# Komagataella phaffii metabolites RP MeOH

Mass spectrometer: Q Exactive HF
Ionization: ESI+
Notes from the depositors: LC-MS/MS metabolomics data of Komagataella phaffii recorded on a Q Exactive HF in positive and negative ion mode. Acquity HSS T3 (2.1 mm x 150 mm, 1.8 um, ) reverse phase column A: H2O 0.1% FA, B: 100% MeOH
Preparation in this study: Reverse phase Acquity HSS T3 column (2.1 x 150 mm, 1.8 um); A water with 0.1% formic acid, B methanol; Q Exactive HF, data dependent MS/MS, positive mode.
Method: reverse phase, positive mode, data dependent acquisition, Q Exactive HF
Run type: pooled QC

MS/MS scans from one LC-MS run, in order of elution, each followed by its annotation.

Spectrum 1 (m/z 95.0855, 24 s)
55.0545=0.14 (C4H7+ (C3H4 lost));65.0387=0.08 (C5H5+ (C2H6 lost));67.0544=0.92 (C5H7+ (C2H4 lost));93.0699=0.13;95.0856=1.00 (C7H11+ (precursor))
Composition C7H11+; not identified further.

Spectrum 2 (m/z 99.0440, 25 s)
53.0389=0.03;57.0337=0.07 (C3H5O+ (C2H2O lost));69.0335=0.09 (C4H5O+ (CH2O lost));71.0492=1.00 (C4H7O+ (CO lost));72.0444=0.19;79.0544=0.04;81.0335=0.06 (C5H5O+ (H2O lost));81.0699=0.07;82.0287=0.05;99.0440=0.71 (C5H7O2+ (precursor))
Composition C5H7O2+; not identified further.
Candidates, with the chance of each: 0.30 Levulinic acid, CC(=O)CCC(=O)O as [M+H-H2O]+ | 0.05 2-methylbut-2-enedial, CC(C=O)=CC=O as [M+H]+ | 0.03 alpha-Angelica lactone, CC1=CCC(=O)O1 as [M+H]+ | 0.62 not listed

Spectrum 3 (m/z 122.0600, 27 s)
79.0542=0.57 (C6H7+ (HNCO lost));94.0651=0.08 (C6H8N+ (CO lost));95.0491=0.07 (C6H7O+ (HCN lost));105.0335=0.82 (C7H5O+ (NH3 lost));122.0600=1.00 (C7H8NO+ (precursor))
Composition C7H8NO+; not identified further. Likely class: Benzene and substituted derivatives.

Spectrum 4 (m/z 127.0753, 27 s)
71.0491=0.19 (C4H7O+ (C3H4O lost));79.0542=0.23 (C6H7+ (CH4O2 lost));81.0335=0.22 (C5H5O+ (C2H6O lost));81.0699=1.00 (C6H9+ (CH2O2 lost));85.0284=0.15 (C4H5O2+ (C3H6 lost));85.0648=0.17 (C5H9O+ (C2H2O lost));99.0805=0.39 (C6H11O+ (CO lost));109.0285=0.57;109.0649=0.29 (C7H9O+ (H2O lost));127.0753=0.24 (C7H11O2+ (precursor))
C7H11O2+; most likely C7H10O2 as [M+H]+. No structure assigned.
Candidates for C7H10O2 [M+H]+, with the chance of each: 0.07 CC1CC(C)C(=O)C1=O | 0.07 2-oxohept-3-enal, CCCC=CC(=O)C=O | 0.06 4-propyl-2H-furan-5-one, CCCC1=CCOC1=O | 0.04 6-hydroxy-2-methylhexa-2,4-dienal, CC(C=O)=CC=CCO | 0.76 not listed

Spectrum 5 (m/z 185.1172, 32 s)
69.0701=0.32 (C5H9+ (C5H8O3 lost));81.0698=0.23 (C6H9+ (C4H8O3 lost));93.0700=0.32 (C7H9+ (C3H8O3 lost));95.0854=0.22 (C7H11+ (C3H6O3 lost));97.0647=0.22 (C6H9O+ (C4H8O2 lost));107.0856=0.92 (C8H11+ (C2H6O3 lost));121.1012=1.00 (C9H13+ (CH2O2 + H2O lost));139.1118=0.71 (C9H15O+ (CH2O2 lost));149.0961=0.44 (C10H13O+ (2 H2O lost));167.1067=0.77 (C10H15O2+ (H2O lost))
Composition C10H17O3+; not identified further.

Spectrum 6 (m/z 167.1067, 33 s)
84.9598=0.37;93.0699=0.30 (C7H9+ (C3H6O2 lost));107.0856=1.00 (C8H11+ (C2H4O2 lost));111.0233=0.40;121.1013=0.41 (C9H13+ (CH2O2 lost));125.0026=0.38;125.0961=0.27 (C8H13O+ (C2H2O lost));139.0183=0.49;149.0962=0.39 (C10H13O+ (H2O lost));167.1069=0.53 (C10H15O2+ (precursor))
Composition C10H15O2+; not identified further.

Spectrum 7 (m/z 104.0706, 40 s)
58.0654=1.00 (C3H8N+ (CH2O2 lost));60.0810=0.32 (C3H10N+ (CO2 lost));62.0601=0.06 (C2H8NO+ (C2H2O lost));73.0469=0.05;76.0757=0.24 (C3H10NO+ (CO lost));86.0600=0.39 (C4H8NO+ (H2O lost));86.0966=0.05;87.0260=0.09;87.0439=0.04 (C4H7O2+ (NH3 lost));104.0706=0.16 (C4H10NO2+ (precursor))
C4H10NO2+; most likely C4H9NO2 as [M+H]+. No structure assigned.

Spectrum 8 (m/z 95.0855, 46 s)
55.0545=0.14 (C4H7+ (C3H4 lost));63.8988=0.04;65.0386=0.07 (C5H5+ (C2H6 lost));67.0544=0.81 (C5H7+ (C2H4 lost));90.1170=0.05;93.0699=0.10;95.0855=1.00 (C7H11+ (precursor))
Composition C7H11+; not identified further.

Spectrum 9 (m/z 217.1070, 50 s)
83.0491=0.20 (C5H7O+ (C5H10O4 lost));89.0597=0.15 (C4H9O2+ (C6H8O3 lost));101.0597=0.16 (C5H9O2+ (C5H8O3 lost));111.0440=0.53 (C6H7O2+ (C4H10O3 lost));129.0546=0.22 (C6H9O3+ (C4H8O2 lost));155.0703=0.85 (C8H11O3+ (C2H6O2 lost));173.0809=0.88 (C8H13O4+ (C2H4O lost));188.9248=0.11;199.0966=0.08 (C10H15O4+ (H2O lost));217.1066=1.00 (C10H17O5+ (precursor))
Composition C10H17O5+; not identified further.

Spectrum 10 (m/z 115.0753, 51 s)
55.0180=0.07 (C3H3O+ (C3H8O lost));69.0336=0.06 (C4H5O+ (C2H6O lost));69.0699=1.00 (C5H9+ (CH2O2 lost));70.0651=0.10;73.0648=0.21 (C4H9O+ (C2H2O lost));80.0575=0.13;87.0441=0.11 (C4H7O2+ (C2H4 lost));87.0553=0.09;97.0648=0.26 (C6H9O+ (H2O lost));115.0756=0.17 (C6H11O2+ (precursor))
C6H11O2+; most likely C6H10O2 as [M+H]+. No structure assigned.
Candidates for C6H10O2 [M+H]+, with the chance of each: 0.16 Caprolactone, O=C1CCCCCO1 | 0.10 3-hexenoic acid, CCC=CCC(=O)O | 0.08 5-Hexanolide, CC1CCCC(=O)O1 | 0.66 not listed

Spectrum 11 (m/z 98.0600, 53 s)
55.0545=0.11 (C4H7+ (HNCO lost));56.0497=0.04 (C3H6N+ (C2H2O lost));59.0311=0.02;70.0652=0.21 (C4H8N+ (CO lost));98.0601=1.00 (C5H8NO+ (precursor))
Composition C5H8NO+; not identified further.

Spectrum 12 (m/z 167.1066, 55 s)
84.9598=0.35;93.0699=0.22 (C7H9+ (C3H6O2 lost));102.9703=0.10;107.0856=1.00 (C8H11+ (C2H4O2 lost));109.0648=0.18 (C7H9O+ (C3H6O lost));121.1012=0.35 (C9H13+ (CH2O2 lost));125.0959=0.22 (C8H13O+ (C2H2O lost));139.0181=0.13;149.0963=0.28 (C10H13O+ (H2O lost));167.1069=0.33 (C10H15O2+ (precursor))
Composition C10H15O2+; not identified further.

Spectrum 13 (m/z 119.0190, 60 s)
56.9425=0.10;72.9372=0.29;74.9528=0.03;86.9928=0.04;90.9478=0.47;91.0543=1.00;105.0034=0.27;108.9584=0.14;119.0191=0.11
No annotation.

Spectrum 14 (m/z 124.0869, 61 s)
81.0448=0.44 (C4H5N2+ (C2H5N lost));95.0604=0.13 (C5H7N2+ (CH3N lost));97.0760=0.01;99.0553=0.02;107.0603=0.04 (C6H7N2+ (NH3 lost));124.0870=1.00 (C6H10N3+ (precursor))
Composition C6H10N3+; not identified further.

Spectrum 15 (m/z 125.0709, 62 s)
79.0542=0.04;81.0448=0.95 (C4H5N2+ (C2H4O lost));82.0482=0.04;95.0603=0.04 (C5H7N2+ (CH2O lost));97.0647=0.03;99.0552=0.04 (C4H7N2O+ (C2H2 lost));125.0710=1.00 (C6H9N2O+ (precursor))
Composition C6H9N2O+; not identified further.

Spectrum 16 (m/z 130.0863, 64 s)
84.0444=0.04;84.0808=1.00 (C5H10N+ (CH2O2 lost));88.1121=0.10;130.0863=0.37 (C6H12NO2+ (precursor))
C6H12NO2+; most likely C6H11NO2 as [M+H]+. No structure assigned. Likely class: Carboxylic acids and derivatives.
Candidates for C6H11NO2 [M+H]+, with the chance of each: 0.10 cycloleucine, NC1(C(=O)O)CCCC1 | 0.90 not listed

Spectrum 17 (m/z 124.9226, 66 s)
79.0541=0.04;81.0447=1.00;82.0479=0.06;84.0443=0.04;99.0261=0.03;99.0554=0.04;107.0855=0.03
Unknown.

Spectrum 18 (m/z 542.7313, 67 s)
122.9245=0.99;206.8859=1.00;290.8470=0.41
Not annotated.

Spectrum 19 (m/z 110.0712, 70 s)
56.0497=0.04 (C3H6N+ (C2H2N2 lost));63.0756=0.01;63.0776=0.01;67.0418=0.01;81.0448=0.04 (C4H5N2+ (CH3N lost));82.0651=0.06;83.0604=0.44 (C4H7N2+ (HCN lost));93.0447=0.31 (C5H5N2+ (NH3 lost));96.0444=0.03;110.0713=1.00 (C5H8N3+ (precursor))
Composition C5H8N3+; not identified further.

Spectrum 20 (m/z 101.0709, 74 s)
55.0545=0.05;56.0497=0.20 (C3H6N+ (CH3NO lost));84.0444=1.00 (C4H6NO+ (NH3 lost))
Composition C4H9N2O+; not identified further.

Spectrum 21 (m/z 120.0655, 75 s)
56.0497=0.47 (C3H6N+ (CH2O2 + H2O lost));74.0600=1.00 (C3H8NO+ (CH2O2 lost));84.0444=0.04 (C4H6NO+ (2 H2O lost));102.0549=0.25 (C4H8NO2+ (H2O lost));120.0655=0.07 (C4H10NO3+ (precursor))
C4H10NO3+; most likely C4H9NO3 as [M+H]+. No structure assigned. Likely class: Carboxylic acids and derivatives.
Candidates for C4H9NO3 [M+H]+, with the chance of each: 0.13 threonine, CC(O)C(N)C(=O)O | 0.87 not listed

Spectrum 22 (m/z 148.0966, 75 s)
56.0497=0.03;84.0444=1.00 (C4H6NO+ (C2H8O2 lost));85.0477=0.36;102.0550=0.27 (C4H8NO2+ (C2H6O lost));130.0499=0.23;130.0863=0.11 (C6H12NO2+ (H2O lost));131.0532=0.33
Composition C6H14NO3+; not identified further.

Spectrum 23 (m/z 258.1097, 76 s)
60.0810=0.03 (C3H10N+ (C5H11O6P lost));86.0964=0.09 (C5H12N+ (C3H9O6P lost));104.1070=1.00 (C5H14NO+ (C3H7O5P lost));124.9998=0.13 (C2H6O4P+ (C6H15NO2 lost));184.0733=0.09 (C5H15NO4P+ (C3H6O2 lost));258.1100=0.30 (C8H21NO6P+ (precursor))
Glycero-3-phosphocholine, C8H21NO6P, [M]+, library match (level 2). SMILES OC(CO)COP(=O)(O)OCC[N+](C)(C)C. (Lipids and lipid-like molecules / Glycerophospholipids)

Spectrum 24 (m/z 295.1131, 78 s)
84.0444=0.42 (C4H6NO+);102.0550=0.22 (C4H8NO2+ (C6H11NO6 lost));130.0499=0.37 (C5H8NO3+ (C5H11NO5 lost));148.0605=1.00 (C5H10NO4+ (C5H9NO4 lost));174.8960=0.08;196.8777=0.11;220.9327=0.05;295.1135=0.03 (C10H19N2O8+ (precursor))
Composition C10H19N2O8+; not identified further. Likely class: Carboxylic acids and derivatives.

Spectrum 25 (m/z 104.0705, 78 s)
60.0810=0.11 (C3H10N+ (CO2 lost));69.0336=0.25 (C4H5O+ (H2O + NH3 lost));86.0601=0.26 (C4H8NO+ (H2O lost));87.0441=1.00 (C4H7O2+ (NH3 lost));104.0706=0.06 (C4H10NO2+ (precursor))
Putatively gamma-Aminobutyric acid (C4H9NO2, [M+H]+): O=C(O)CCCN Alternative with the same formula: 3-aminoisobutanoic acid (CC(CN)C(=O)O). (Organic acids and derivatives > Carboxylic acids and derivatives)

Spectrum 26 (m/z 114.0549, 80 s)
55.0181=0.33 (C3H3O+ (C2H5NO lost));60.0446=0.03;68.0495=0.21 (C4H6N+ (CH2O2 lost));69.0336=0.04 (C4H5O+ (CH3NO lost));72.0444=0.03;86.0600=1.00 (C4H8NO+ (CO lost));96.0444=0.13 (C5H6NO+ (H2O lost));97.0283=0.04;114.0549=0.46 (C5H8NO2+ (precursor))
Composition C5H8NO2+; not identified further. May be an in-source fragment.

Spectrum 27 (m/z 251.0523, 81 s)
57.0337=0.50 (C3H5O+ (C2H11O8P lost));59.0493=0.10 (C3H7O+ (C2H9O8P lost));69.0336=0.62 (C4H5O+ (CH11O8P lost));71.0128=0.12;71.0492=0.11 (C4H7O+ (CH9O8P lost));73.0284=0.12 (C3H5O2+ (C2H11O7P lost));99.0440=0.72 (C5H7O2+ (H9O7P lost));117.0546=0.50 (C5H9O3+ (H7O6P lost));135.0652=0.94 (C5H11O4+ (H5O5P lost));153.0757=1.00 (C5H13O5+ (H3PO4 lost))
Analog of Sorbitol-6-phosphate (O=P(O)(O)OCC(O)C(O)C(O)C(O)CO); mass difference -12.0000, -C. Ion formula C5H16O9P+. The formula is firmer than the structure.

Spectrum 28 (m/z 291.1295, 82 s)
70.0652=0.47 (C4H8N+);88.0393=0.12 (C3H6NO2+);115.0866=0.09 (C5H11N2O+ (C5H8N2O5 lost));116.0706=0.31 (C5H10NO2+ (C5H9N3O4 lost));133.0972=0.12 (C5H13N2O2+ (C5H6N2O4 lost));158.0924=0.09;159.0764=0.10 (C6H11N2O3+ (C4H8N2O3 lost));176.0666=0.14 (C5H10N3O4+ (C5H9NO2 lost));273.1191=0.10 (C10H17N4O5+ (H2O lost));291.1296=1.00 (C10H19N4O6+ (precursor))
[M+H]+ of Argininosuccinic acid (C10H18N4O6); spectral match. OC(=O)C(CC(=O)O)NC(=N)NCCCC(N)C(=O)O Stereochemistry is not determined. (Carboxylic acids and derivatives)

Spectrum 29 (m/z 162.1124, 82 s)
60.0810=0.16 (C3H10N+ (C4H6O3 lost));85.0284=0.06 (C4H5O2+ (C3H11NO lost));102.0913=0.06 (C5H12NO+ (C2H4O2 lost));103.0390=0.22 (C4H7O3+ (C3H9N lost));162.1125=1.00 (C7H16NO3+ (precursor))
Composition C7H16NO3+; not identified further.

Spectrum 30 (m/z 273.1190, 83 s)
70.0652=0.84 (C4H8N+);98.0349=0.21 (C3H4N3O+ (C7H13NO4 lost));116.0706=0.43 (C5H10NO2+ (C5H7N3O3 lost));140.0454=0.09 (C5H6N3O2+ (C5H11NO3 lost));158.0560=0.63 (C5H8N3O3+ (C5H9NO2 lost));164.0818=0.04 (C8H10N3O+ (C2H7NO4 lost));210.0873=0.22 (C9H12N3O3+ (CH5NO2 lost));228.0977=0.04 (C9H14N3O4+ (CH3NO lost));256.0924=0.04 (C10H14N3O5+ (NH3 lost));273.1190=1.00 (C10H17N4O5+ (precursor))
Composition C10H17N4O5+; not identified further. Likely class: Carboxylic acids and derivatives.

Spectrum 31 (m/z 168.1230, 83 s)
56.0497=0.09;74.0236=0.36;77.0220=0.08;89.0597=1.00 (C4H9O2+ (C2H9NO2 lost));102.0550=0.06;107.0703=0.07 (C4H11O3+ (C2H7NO lost));133.0860=0.12 (C6H13O3+ (H2O + NH3 lost));138.0547=0.05;151.0224=0.04;151.0965=0.63 (C6H15O4+ (NH3 lost))
Composition C6H18NO4+; not identified further. Likely class: Organooxygen compounds.

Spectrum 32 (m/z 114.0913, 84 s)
69.0700=0.12 (C5H9+ (CH3NO lost));70.0652=1.00 (C4H8N+ (C2H4O lost));97.0761=0.06
Composition C6H12NO+; not identified further.
Candidates, with the chance of each: 0.26 5-amino-4-methylpentanoic acid, CC(CN)CCC(=O)O as [M+H-H2O]+ | 0.05 2,4,5-trimethyl-2,5-dihydro-1,3-oxazole, CC1=NC(C)OC1C as [M+H]+ | 0.04 4-amino-3-methylpentanoic acid, CC(N)C(C)CC(=O)O as [M+H-H2O]+ | 0.03 5-amino-3-methylpentanoic acid, CC(CCN)CC(=O)O as [M+H-H2O]+ | 0.62 not listed

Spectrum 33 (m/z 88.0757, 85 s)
53.0388=0.03;58.0654=0.03;59.0597=0.13;60.0810=0.05 (C3H10N+ (CO lost));70.0652=1.00 (C4H8N+ (H2O lost));71.0492=0.16 (C4H7O+ (NH3 lost));88.0757=0.67 (C4H10NO+ (precursor))
Tentative composition C4H10NO+. May be an in-source fragment.

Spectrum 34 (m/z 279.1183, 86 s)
81.0335=0.96 (C5H5O+ (C5H14N2O6 lost));97.0285=0.41 (C5H5O2+ (C5H14N2O5 lost));130.0499=0.71 (C5H8NO3+ (C5H11NO4 lost));149.0233=0.36 (C8H5O3+ (C2H14N2O4 lost));179.0815=0.34 (C9H11N2O2+ (CH8O5 lost));180.0654=0.34 (C9H10NO3+ (CH9NO4 lost));208.0605=0.82 (C10H10NO4+ (H9NO3 lost));225.0868=0.57 (C10H13N2O4+ (3 H2O lost));226.0709=0.35 (C10H12NO5+ (2 H2O + NH3 lost));243.0974=1.00 (C10H15N2O5+ (2 H2O lost))
C10H19N2O7+; most likely C10H18N2O7 as [M+H]+. No structure assigned. Likely class: Carboxylic acids and derivatives.

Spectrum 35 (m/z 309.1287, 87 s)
81.0335=0.14 (C5H5O+);84.0445=0.15 (C4H6NO+);97.0284=0.29 (C5H5O2+);130.0499=0.48 (C5H8NO3+ (C6H13NO5 lost));208.0605=0.60 (C10H10NO4+ (CH11NO4 lost));225.0869=1.00 (C10H13N2O4+ (CH8O4 lost));256.0815=0.15 (C11H14NO6+ (2 H2O + NH3 lost));273.1079=0.98 (C11H17N2O6+ (2 H2O lost));291.1184=0.45 (C11H19N2O7+ (H2O lost));309.1290=0.21 (C11H21N2O8+ (precursor))
C11H21N2O8+; most likely C11H20N2O8 as [M+H]+. No structure assigned. Likely class: Carboxylic acids and derivatives.
Candidates for C11H20N2O8 [M+H]+, with the chance of each: 0.11 NC(=O)CCC(NCC(=O)C(O)C(O)C(O)CO)C(=O)O | 0.11 NC(=O)CCC(NC(C=O)C(O)C(O)C(O)CO)C(=O)O (in silico) | 0.04 NC(CCC(=O)NC(C=O)C(O)C(O)C(O)CO)C(=O)O | 0.74 not listed

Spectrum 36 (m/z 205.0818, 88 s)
76.0393=0.67 (C2H6NO2+ (C5H7NO3 lost));84.0444=0.93 (C4H6NO+ (C3H7NO4 lost));87.0440=0.04;114.0551=0.05 (C5H8NO2+ (C2H5NO3 lost));130.0499=1.00 (C5H8NO3+ (C2H5NO2 lost));142.0499=0.55 (C6H8NO3+ (CH5NO2 lost));159.0764=0.06 (C6H11N2O3+ (CH2O2 lost));176.9740=0.06;188.0554=0.42 (C7H10NO5+ (NH3 lost));205.0819=0.23 (C7H13N2O5+ (precursor))
Level 2: Glutamylglycine | C7H12N2O5 | [M+H]+ | NC(CCC(=O)NCC(=O)O)C(=O)O. Compound class: Carboxylic acids and derivatives.

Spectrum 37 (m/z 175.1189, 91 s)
60.0558=0.45;70.0652=0.73 (C4H8N+ (C2H7N3O2 lost));72.0808=0.05 (C4H10N+ (C2H5N3O2 lost));112.0869=0.06 (C5H10N3+ (CH5NO2 lost));115.0866=0.04 (C5H11N2O+ (CH4N2O lost));116.0707=0.49 (C5H10NO2+ (CH5N3 lost));130.0976=0.18 (C5H12N3O+ (CH3NO lost));157.1086=0.04 (C6H13N4O+ (H2O lost));158.0925=0.19 (C6H12N3O2+ (NH3 lost));175.1191=1.00 (C6H15N4O2+ (precursor))
[M+H]+ of Arginine (C6H14N4O2); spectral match. OC(=O)C(N)CCCNC(=N)N. (Organic acids and derivatives > Carboxylic acids and derivatives)

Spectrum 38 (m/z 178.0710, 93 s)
74.0237=0.28 (C2H4NO2+ (C4H8O3 lost));86.0600=0.14 (C4H8NO+ (C2H4O4 lost));96.0444=0.46 (C5H6NO+ (CH6O4 lost));97.0284=0.10 (C5H5O2+ (CH7NO3 lost));114.0550=1.00 (C5H8NO2+ (CH2O2 + H2O lost));132.0656=0.86 (C5H10NO3+ (CH2O2 lost));132.1019=0.40;142.0499=0.22 (C6H8NO3+ (2 H2O lost));160.0604=0.24 (C6H10NO4+ (H2O lost));178.0710=0.36 (C6H12NO5+ (precursor))
Composition C6H12NO5+; not identified further. Likely class: Carboxylic acids and derivatives.
